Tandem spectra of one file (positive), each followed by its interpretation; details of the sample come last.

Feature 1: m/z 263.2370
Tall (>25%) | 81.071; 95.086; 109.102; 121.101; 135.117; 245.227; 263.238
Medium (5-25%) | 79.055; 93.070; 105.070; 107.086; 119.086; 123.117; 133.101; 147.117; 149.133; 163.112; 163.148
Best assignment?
Composition C18H31O+; not identified further. Class: Fatty Acyls. (p = 1.00). RT 7.7 min.
Peak assignments: 263.238 C18H31O+ precursor | 245.227 C18H29+ (H2O lost) | 163.148 C12H19+ (C6H12O lost) | 163.112 C11H15O+ (C7H16 lost) | 149.133 C11H17+ (C7H14O lost) | 147.117 C11H15+ (C7H16O lost) | 135.117 C10H15+ (C8H16O lost) | 133.101 C10H13+ (C8H18O lost) | 123.117 C9H15+ (C9H16O lost) | 121.101 C9H13+ (C9H18O lost) | 119.086 C9H11+ (C9H20O lost) | 109.102 C8H13+ (C10H18O lost) | 107.086 C8H11+ (C10H20O lost) | 105.070 C8H9+ (C10H22O lost) | 95.086 C7H11+ (C11H20O lost) | 93.070 C7H9+ (C11H22O lost) | 81.071 C6H9+ (C12H22O lost) | 79.055 C6H7+ (C12H24O lost)

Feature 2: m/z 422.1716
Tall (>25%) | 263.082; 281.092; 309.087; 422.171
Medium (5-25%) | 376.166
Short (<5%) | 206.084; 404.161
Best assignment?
Ion C23H24N3O5+, likely [M+H]+ of C23H23N3O5; structure open. (p = 0.88). RT 7.7 min.
Peak assignments: 422.171 C23H24N3O5+ precursor | 404.161 C23H22N3O4+ (H2O lost) | 376.166 C22H22N3O3+ (CH2O2 lost) | 309.087 C17H13N2O4+ (C6H11NO lost) | 281.092 C16H13N2O3+ (C7H11NO2 lost) | 263.082 C16H11N2O2+ (C7H13NO3 lost)
Chance of each structure for C23H23N3O5 [M+H]+: CC(C)CC(NC(=O)c1cc2c([nH]c3ccccc32)c(-c2ccc(CO)o2)n1)C(=O)O (in silico), p=0.11 | CCC(C)C(NC(=O)c1cc2c([nH]c3ccccc32)c(-c2ccc(CO)o2)n1)C(=O)O (in silico), p=0.08 | something else, p=0.81

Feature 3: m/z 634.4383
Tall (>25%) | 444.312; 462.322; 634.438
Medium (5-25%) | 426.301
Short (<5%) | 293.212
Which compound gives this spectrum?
Not annotated. RT 7.9 min.

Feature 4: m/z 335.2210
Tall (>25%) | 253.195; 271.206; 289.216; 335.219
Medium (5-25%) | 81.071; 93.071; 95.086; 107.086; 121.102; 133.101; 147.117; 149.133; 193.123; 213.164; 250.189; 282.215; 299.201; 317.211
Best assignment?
Unassigned. RT 7.7 min.

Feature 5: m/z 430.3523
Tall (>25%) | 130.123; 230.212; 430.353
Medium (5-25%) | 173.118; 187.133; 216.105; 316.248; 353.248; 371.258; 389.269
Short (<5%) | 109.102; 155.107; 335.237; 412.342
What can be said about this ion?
Tentative composition C24H48NO5+. (p = 0.74). RT 7.8 min.
Peak assignments: 430.353 C24H48NO5+ precursor | 412.342 C24H46NO4+ (H2O lost) | 316.248 C17H34NO4+ (C7H14O lost) | 230.212 C13H28NO2+ | 187.133 C10H19O3+ | 173.118 C9H17O3+ | 155.107 C9H15O2+ | 130.123 C7H16NO+

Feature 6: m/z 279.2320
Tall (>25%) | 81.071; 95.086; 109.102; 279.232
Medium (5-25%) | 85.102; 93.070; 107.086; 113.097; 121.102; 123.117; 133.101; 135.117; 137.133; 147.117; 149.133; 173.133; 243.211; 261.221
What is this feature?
Composition C18H31O2+; not identified further. (p = 1.00). RT 7.8 min.
Peak assignments: 279.232 C18H31O2+ precursor | 261.221 C18H29O+ (H2O lost) | 243.211 C18H27+ (2 H2O lost) | 149.133 C11H17+ (C7H14O2 lost) | 147.117 C11H15+ (C7H16O2 lost) | 137.133 C10H17+ (C8H14O2 lost) | 135.117 C10H15+ (C8H16O2 lost) | 133.101 C10H13+ (C8H18O2 lost) | 123.117 C9H15+ (C9H16O2 lost) | 121.102 C9H13+ (C9H18O2 lost) | 113.097 C7H13O+ (C11H18O lost) | 109.102 C8H13+ (C10H18O2 lost) | 107.086 C8H11+ (C10H20O2 lost) | 95.086 C7H11+ (C11H20O2 lost) | 93.070 C7H9+ (C11H22O2 lost) | 85.102 C6H13+ (C12H18O2 lost) | 81.071 C6H9+ (C12H22O2 lost)

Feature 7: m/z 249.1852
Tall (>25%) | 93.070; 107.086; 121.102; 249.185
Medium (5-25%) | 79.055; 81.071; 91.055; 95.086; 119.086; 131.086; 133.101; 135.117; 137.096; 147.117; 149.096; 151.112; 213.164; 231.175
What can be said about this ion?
Composition C16H25O2+; not identified further. (p = 1.00). RT 7.7 min.
Peak assignments: 249.185 C16H25O2+ precursor | 231.175 C16H23O+ (H2O lost) | 213.164 C16H21+ (2 H2O lost) | 151.112 C10H15O+ (C6H10O lost) | 149.096 C10H13O+ (C6H12O lost) | 147.117 C11H15+ (C5H10O2 lost) | 137.096 C9H13O+ (C7H12O lost) | 135.117 C10H15+ (C6H10O2 lost) | 133.101 C10H13+ (C6H12O2 lost) | 131.086 C10H11+ (C6H14O2 lost) | 121.102 C9H13+ (C7H12O2 lost) | 119.086 C9H11+ (C7H14O2 lost) | 107.086 C8H11+ (C8H14O2 lost) | 95.086 C7H11+ (C9H14O2 lost) | 93.070 C7H9+ (C9H16O2 lost) | 91.055 C7H7+ (C9H18O2 lost) | 81.071 C6H9+ (C10H16O2 lost) | 79.055 C6H7+ (C10H18O2 lost)

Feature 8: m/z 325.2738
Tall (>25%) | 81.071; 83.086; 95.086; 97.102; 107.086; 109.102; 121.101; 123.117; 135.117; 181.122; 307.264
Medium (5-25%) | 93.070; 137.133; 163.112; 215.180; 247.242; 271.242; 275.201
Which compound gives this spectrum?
Composition C20H37O3+; not identified further. (p = 0.99). RT 7.9 min.
Peak assignments: 307.264 C20H35O2+ (H2O lost) | 271.242 C20H31+ (3 H2O lost) | 247.242 C18H31+ (C2H6O3 lost) | 181.122 C11H17O2+ (C9H20O lost) | 163.112 C11H15O+ (C9H22O2 lost) | 137.133 C10H17+ (C10H20O3 lost) | 135.117 C10H15+ (C10H22O3 lost) | 123.117 C9H15+ | 121.101 C9H13+ | 109.102 C8H13+ | 107.086 C8H11+ | 97.102 C7H13+ | 95.086 C7H11+ | 93.070 C7H9+ | 83.086 C6H11+ | 81.071 C6H9+

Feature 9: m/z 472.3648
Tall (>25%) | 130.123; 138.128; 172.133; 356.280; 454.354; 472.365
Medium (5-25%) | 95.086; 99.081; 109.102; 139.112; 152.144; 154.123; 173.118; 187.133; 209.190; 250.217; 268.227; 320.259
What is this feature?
Ion C26H50NO6+; neutral C26H49NO6, RDBE 3; structure open. RT 7.9 min.
Peak assignments: 472.365 C26H50NO6+ precursor | 454.354 C26H48NO5+ (H2O lost) | 356.280 C20H38NO4+ (C6H12O2 lost) | 268.227 C16H30NO2+ | 250.217 C16H28NO+ | 209.190 C14H25O+ | 187.133 C10H19O3+ | 173.118 C9H17O3+ | 172.133 C9H18NO2+ | 154.123 C9H16NO+ | 152.144 C10H18N+ | 139.112 C9H15O+ | 138.128 C9H16N+ | 130.123 C7H16NO+ | 109.102 C8H13+ | 99.081 C6H11O+ | 95.086 C7H11+

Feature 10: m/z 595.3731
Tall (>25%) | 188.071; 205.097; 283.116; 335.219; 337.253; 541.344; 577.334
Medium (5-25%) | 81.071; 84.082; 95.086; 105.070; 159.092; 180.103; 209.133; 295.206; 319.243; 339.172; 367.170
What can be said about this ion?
Formula C35H50N2O6, ion [M+H]+. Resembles Trp-CA (CC(CCC(=O)NC(Cc1c[nH]c2ccccc12)C(=O)O)C1CCC2C3C(O)CC4CC(O)CCC4(C)C3CC(O)C12C) but not peak for peak; possibly an isomer. Alternative with the same formula: Trp-bMCA (CC(CCC(=O)NC(Cc1c[nH]c2ccccc12)C(=O)O)C1CCC2C3C(O)C(O)C4CC(O)CCC4(C)C3CCC12C). RT 7.9 min.
Peak assignments: 541.344 C35H45N2O3+ (3 H2O lost) | 337.253 C24H33O+ | 319.243 C24H31+ | 295.206 C21H27O+ | 209.133 C16H17+ | 205.097 C11H13N2O2+ | 188.071 C11H10NO2+ | 159.092 C10H11N2+ | 95.086 C7H11+ | 81.071 C6H9+

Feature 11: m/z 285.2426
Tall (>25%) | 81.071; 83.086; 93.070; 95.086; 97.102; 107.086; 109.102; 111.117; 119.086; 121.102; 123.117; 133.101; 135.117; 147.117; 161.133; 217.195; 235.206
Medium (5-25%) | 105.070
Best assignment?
Composition C17H33O3+; not identified further. Class: Fatty Acyls. (p = 1.00). RT 7.9 min.
Peak assignments: 235.206 C16H27O+ (CH6O2 lost) | 217.195 C16H25+ (CH8O3 lost) | 147.117 C11H15+ (C6H18O3 lost) | 135.117 C10H15+ (C7H18O3 lost) | 133.101 C10H13+ (C7H20O3 lost) | 123.117 C9H15+ (C8H18O3 lost) | 121.102 C9H13+ (C8H20O3 lost) | 119.086 C9H11+ (C8H22O3 lost) | 111.117 C8H15+ (C9H18O3 lost) | 109.102 C8H13+ (C9H20O3 lost) | 107.086 C8H11+ (C9H22O3 lost) | 105.070 C8H9+ (C9H24O3 lost) | 97.102 C7H13+ (C10H20O3 lost) | 95.086 C7H11+ (C10H22O3 lost) | 93.070 C7H9+ (C10H24O3 lost) | 83.086 C6H11+ | 81.071 C6H9+

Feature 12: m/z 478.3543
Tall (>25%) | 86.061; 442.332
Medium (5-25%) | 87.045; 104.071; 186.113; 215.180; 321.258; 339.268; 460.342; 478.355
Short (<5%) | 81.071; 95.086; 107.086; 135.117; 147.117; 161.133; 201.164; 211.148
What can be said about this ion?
Ion C28H48NO5+, likely [M+H]+ of C28H47NO5; structure open. Class: Steroids and steroid derivatives. (p = 0.95). RT 7.8 min.
Peak assignments: 478.355 C28H48NO5+ precursor | 460.342 C28H46NO4+ (H2O lost) | 442.332 C28H44NO3+ (2 H2O lost) | 215.180 C16H23+ | 186.113 C9H16NO3+ | 104.071 C4H10NO2+ | 87.045 C4H7O2+ | 86.061 C4H8NO+
Chance of each structure for C28H47NO5 [M+H]+: CC(CCC(=O)NCCCC(=O)O)C1CCC2C3CCC4CC(O)CCC4(C)C3CC(O)C12C (in silico), p=0.12 | something else, p=0.88

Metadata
Organism: Mus musculus
MS platform: Q Exactive
Study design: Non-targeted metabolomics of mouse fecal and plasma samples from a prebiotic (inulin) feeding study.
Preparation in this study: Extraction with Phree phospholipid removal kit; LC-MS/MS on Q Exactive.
Treatment: inulin prebiotic
Material: feces
Extract: Phree phospholipid removal kit
Project: Plasma and Fecal Samples
Accession: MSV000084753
